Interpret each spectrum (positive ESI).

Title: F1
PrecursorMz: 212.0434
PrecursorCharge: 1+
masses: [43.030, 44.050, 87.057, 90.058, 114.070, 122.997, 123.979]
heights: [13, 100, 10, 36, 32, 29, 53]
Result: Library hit: Phosphocreatine; C4H10N3O5P; [M+H]+; CN(CC(=O)O)C(N)=NP(=O)(O)O. Isomers are not excluded. Elutes at 7.6 min.
Peak assignments: 44.050 C2H6N+ | 123.979 CH3NO4P+

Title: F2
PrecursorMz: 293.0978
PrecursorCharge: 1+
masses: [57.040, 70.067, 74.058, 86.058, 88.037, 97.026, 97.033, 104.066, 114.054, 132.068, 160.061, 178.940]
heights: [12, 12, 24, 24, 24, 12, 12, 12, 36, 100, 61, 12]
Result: C10H16N2O8, seen as [M+H]+. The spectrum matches EDTA, O=C(O)CN(CCN(CC(=O)O)CC(=O)O)CC(=O)O (MSI level 2). Elutes at 7.6 min.
Peak assignments: 114.054 C5H8NO2+ | 160.061 C6H10NO4+ from *CCN(CC(=O)O)CC(=O)O

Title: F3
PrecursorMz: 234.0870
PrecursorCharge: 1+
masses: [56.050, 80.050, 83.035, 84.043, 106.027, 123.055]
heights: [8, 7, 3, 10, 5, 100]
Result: Ion C11H12N3O3+; neutral C11H11N3O3, RDBE 8; structure open. Elutes at 7.7 min.
Peak assignments: 56.050 C3H6N+ | 80.050 C5H6N+ | 84.043 C4H6NO+ | 106.027 C6H4NO+ | 123.055 C6H7N2O+

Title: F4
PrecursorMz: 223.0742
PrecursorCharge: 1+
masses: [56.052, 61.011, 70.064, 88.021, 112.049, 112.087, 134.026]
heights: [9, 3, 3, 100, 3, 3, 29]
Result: Cystathionine, C7H14N2O4S, [M+H]+, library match (level 2). SMILES NC(CCSCC(N)C(=O)O)C(=O)O. (Organic acids and derivatives / Carboxylic acids and derivatives). Elutes at 7.8 min.
Peak assignments: 61.011 C2H5S+ | 88.021 C3H6NS+ | 134.026 C4H8NO2S+

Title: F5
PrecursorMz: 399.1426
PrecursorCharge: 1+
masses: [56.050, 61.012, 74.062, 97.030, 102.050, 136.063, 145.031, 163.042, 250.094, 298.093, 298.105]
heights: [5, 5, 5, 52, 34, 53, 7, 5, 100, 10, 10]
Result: [M]+ of S-adenosyl-L-methionine (C15H23N6O5S); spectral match. n1cn(C2OC(C[S+](C)CCC(N)C(=O)O)C(O)C2O)c2ncnc(N)c12 Isomers are not excluded. Compound class: Nucleosides, nucleotides, and analogues > 5-deoxyribonucleosides. Elutes at 7.8 min.
Peak assignments: 56.050 C3H6N+ | 145.031 C6H9O2S+ | 163.042 C6H11O3S+ | 250.094 C10H12N5O3+ from *CC1OC(n2cnc3c(N)ncnc32)C(O)C1O | 298.093 C14H12N5O3+

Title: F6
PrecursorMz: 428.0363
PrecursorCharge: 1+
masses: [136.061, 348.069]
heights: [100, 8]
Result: Neutral formula C10H15N5O10P2 ([M+H]+); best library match Adenosine 5'-diphosphate, SMILES Nc1ncnc2c1ncn2C1OC(COP(=O)(O)OP(=O)(O)O)C(O)C1O. Could also be Adenosine 3',5'-diphosphate (Nc1ncnc2c1ncn2C1OC(COP(=O)(O)O)C(OP(=O)(O)O)C1O). (Purine nucleotides). Elutes at 7.8 min.
Peak assignments: 348.069 C10H15N5O7P+

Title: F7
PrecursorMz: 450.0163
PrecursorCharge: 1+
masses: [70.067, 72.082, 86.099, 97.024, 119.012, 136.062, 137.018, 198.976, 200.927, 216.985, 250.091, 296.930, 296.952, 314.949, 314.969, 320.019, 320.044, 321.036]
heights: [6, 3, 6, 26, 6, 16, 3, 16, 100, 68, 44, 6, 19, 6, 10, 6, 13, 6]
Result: Putatively Adenosine 5'-diphosphate (C10H15N5O10P2, [M+Na]+): Nc1ncnc2c1ncn2C1OC(COP(=O)(O)OP(=O)(O)O)C(O)C1O. Belongs to Purine nucleotides. Elutes at 7.8 min.
Peak assignments: 250.091 C8H13N5NaO3+

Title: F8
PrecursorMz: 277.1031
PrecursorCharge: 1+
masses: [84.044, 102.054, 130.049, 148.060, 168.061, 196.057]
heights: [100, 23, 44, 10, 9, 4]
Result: Ion formula C10H17N2O7+; adduct and structure open. Class: Carboxylic acids and derivatives. (p = 1.00). Elutes at 7.8 min.
Peak assignments: 84.044 C4H6NO+ | 102.054 C4H8NO2+ | 130.049 C5H8NO3+ | 148.060 C5H10NO4+

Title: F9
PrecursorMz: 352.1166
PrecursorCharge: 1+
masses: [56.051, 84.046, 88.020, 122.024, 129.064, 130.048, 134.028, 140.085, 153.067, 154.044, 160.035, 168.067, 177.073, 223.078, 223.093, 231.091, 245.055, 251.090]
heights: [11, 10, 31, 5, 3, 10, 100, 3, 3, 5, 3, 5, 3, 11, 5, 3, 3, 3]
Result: Ion C12H22N3O7S+, likely [M+H]+ of C12H21N3O7S; structure open. Class: Carboxylic acids and derivatives. (p = 0.96). Elutes at 8.0 min.
Peak assignments: 122.024 C6H4NO2+ | 134.028 C4H8NO2S+ | 223.093 C7H15N2O6+
Candidates for C12H21N3O7S [M+H]+, with the chance of each: NC(CCC(=O)NC(CCSCC(N)C(=O)O)C(=O)O)C(=O)O (in silico) (0.09) | NC(CCSCC(NC(=O)CCC(N)C(=O)O)C(=O)O)C(=O)O (in silico) (0.05) | not listed (0.86)

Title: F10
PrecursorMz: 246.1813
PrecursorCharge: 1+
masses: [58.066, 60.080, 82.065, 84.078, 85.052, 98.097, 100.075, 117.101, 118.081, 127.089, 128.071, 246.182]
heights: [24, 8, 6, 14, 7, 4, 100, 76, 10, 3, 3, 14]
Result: Ion formula C11H24N3O3+; adduct and structure open. (p = 1.00). Elutes at 8.0 min.
Peak assignments: 58.066 C3H8N+ | 60.080 C3H10N+ | 82.065 C5H8N+ | 100.075 C5H10NO+ | 117.101 C5H13N2O+ | 246.182 precursor
Candidates for C11H24N3O3 [M]+, with the chance of each: C[N+](C)(C)CC(=O)NCCCCC(N)C(=O)O (0.22) | C[N+](C)(C)CC(=O)NC(CCCCN)C(=O)O (in silico) (0.12) | not listed (0.66)

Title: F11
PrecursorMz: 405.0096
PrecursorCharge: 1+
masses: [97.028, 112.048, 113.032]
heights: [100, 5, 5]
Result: [M+H]+ of C9H14N2O12P2: Uridine 5'-diphosphate, O=c1ccn(C2OC(COP(=O)(O)OP(=O)(O)O)C(O)C2O)c(=O)[nH]1, or an isomer much like it. Class: Pyrimidine nucleotides. (p = 0.95). Elutes at 8.0 min.
Peak assignments: 97.028 C5H5O2+

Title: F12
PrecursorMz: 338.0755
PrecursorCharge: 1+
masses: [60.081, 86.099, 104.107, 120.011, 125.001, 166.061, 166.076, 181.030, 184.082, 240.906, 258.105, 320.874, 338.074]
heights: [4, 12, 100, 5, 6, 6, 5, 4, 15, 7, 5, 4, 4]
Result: Ion C15H14F2N3O2S+; neutral C15H13F2N3O2S, RDBE 10; structure open. Elutes at 8.1 min.
Peak assignments: 120.011 C3H6NO2S+ | 166.061 C7H8N3O2+ | 166.076 C8H9FN3+ | 338.074 precursor

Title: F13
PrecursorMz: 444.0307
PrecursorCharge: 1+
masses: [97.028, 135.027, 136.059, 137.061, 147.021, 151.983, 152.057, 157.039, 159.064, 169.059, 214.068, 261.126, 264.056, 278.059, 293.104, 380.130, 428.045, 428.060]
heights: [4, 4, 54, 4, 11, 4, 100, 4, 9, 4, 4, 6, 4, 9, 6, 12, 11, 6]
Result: Ion formula C10H16N5O11P2+; adduct and structure open. (p = 0.98). Elutes at 8.1 min.
Peak assignments: 97.028 C5H5O2+ | 147.021 C5H8O3P+ | 151.983 C2H2NO7+
Candidates for C10H15N5O11P2 [M+H]+, with the chance of each: Guanosine diphosphate, Nc1nc(=O)c2ncn(C3OC(COP(=O)(O)OP(=O)(O)O)C(O)C3O)c2[nH]1 (0.36) | Nc1nc2c(ncn2C2OC(CO)C(OP(=O)(O)OP(=O)(O)O)C2O)c(=O)[nH]1 (0.06) | Nc1[nH]c(=O)nc2c1ncn2C1OC(COP(=O)(O)OP(=O)(O)O)C(O)C1O (0.04) | Nc1nc2c(ncn2C2OC(COP(=O)(O)O)C(OP(=O)(O)O)C2O)c(=O)[nH]1 (0.04) | not listed (0.50)

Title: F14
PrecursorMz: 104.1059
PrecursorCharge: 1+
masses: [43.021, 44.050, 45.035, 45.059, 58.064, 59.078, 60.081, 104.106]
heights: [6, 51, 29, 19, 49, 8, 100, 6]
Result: C5H14NO, seen as [M]+. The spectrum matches Choline, OCC[N+](C)(C)C (MSI level 2). Elutes at 8.2 min.
Peak assignments: 44.050 C2H6N+ | 58.064 C3H8N+ dimethyliminium | 60.081 C3H10N+ protonated trimethylamine | 104.106 precursor

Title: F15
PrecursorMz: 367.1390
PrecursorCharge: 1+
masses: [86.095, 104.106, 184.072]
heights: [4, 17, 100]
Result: Ion formula C10H29N2O8P2+; adduct and structure open. Another ion of the same compound would help confirm this. (p = 0.98). Elutes at 8.3 min.
Peak assignments: 104.106 C5H14NO+ | 184.072 C5H15NO4P+

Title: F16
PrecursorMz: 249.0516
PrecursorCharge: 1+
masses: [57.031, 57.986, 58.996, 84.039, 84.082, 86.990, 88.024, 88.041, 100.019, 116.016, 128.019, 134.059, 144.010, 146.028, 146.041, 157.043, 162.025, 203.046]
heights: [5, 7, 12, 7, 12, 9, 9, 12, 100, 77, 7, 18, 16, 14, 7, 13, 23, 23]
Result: Ion C8H13N2O5S+, likely [M+H]+ of C8H12N2O5S; structure open. Class: Carboxylic acids and derivatives. (p = 0.93). Elutes at 8.6 min.
Peak assignments: 58.996 C2H3S+ | 84.082 C5H10N+ | 86.990 C3H3OS+ | 116.016 C4H6NOS+ | 134.059 C8H8NO+ | 144.010 C5H6NO2S+ | 146.028 C5H8NO2S+ | 157.043 C6H9N2OS+
Candidates for C8H12N2O5S [M+H]+, with the chance of each: CC1(C(=O)O)NC(C(=O)NCC(=O)O)CS1 (in silico) (0.17) | O=C(O)CNC(=O)C1CSCC(C(=O)O)N1 (in silico) (0.03) | not listed (0.80)

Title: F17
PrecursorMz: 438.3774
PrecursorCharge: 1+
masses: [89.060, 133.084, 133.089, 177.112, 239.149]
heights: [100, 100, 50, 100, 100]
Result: Ion formula C23H52NO6+; adduct and structure open. Class: Organooxygen compounds. (p = 0.97). Elutes at 9.7 min.
Peak assignments: 239.149 C10H23O6+

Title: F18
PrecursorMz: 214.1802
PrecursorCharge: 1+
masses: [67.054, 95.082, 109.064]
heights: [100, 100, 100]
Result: Ion formula C12H24NO2+; adduct and structure open. (p = 0.92). Elutes at 9.7 min.
Peak assignments: 67.054 C5H7+ | 109.064 C7H9O+

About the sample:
Organism or sample type: Homo sapiens
MS platform: ABI Sciex 6600 TripleTOF
Strain: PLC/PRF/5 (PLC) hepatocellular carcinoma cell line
Material: Cultured cells
Genotype: wild type
Sample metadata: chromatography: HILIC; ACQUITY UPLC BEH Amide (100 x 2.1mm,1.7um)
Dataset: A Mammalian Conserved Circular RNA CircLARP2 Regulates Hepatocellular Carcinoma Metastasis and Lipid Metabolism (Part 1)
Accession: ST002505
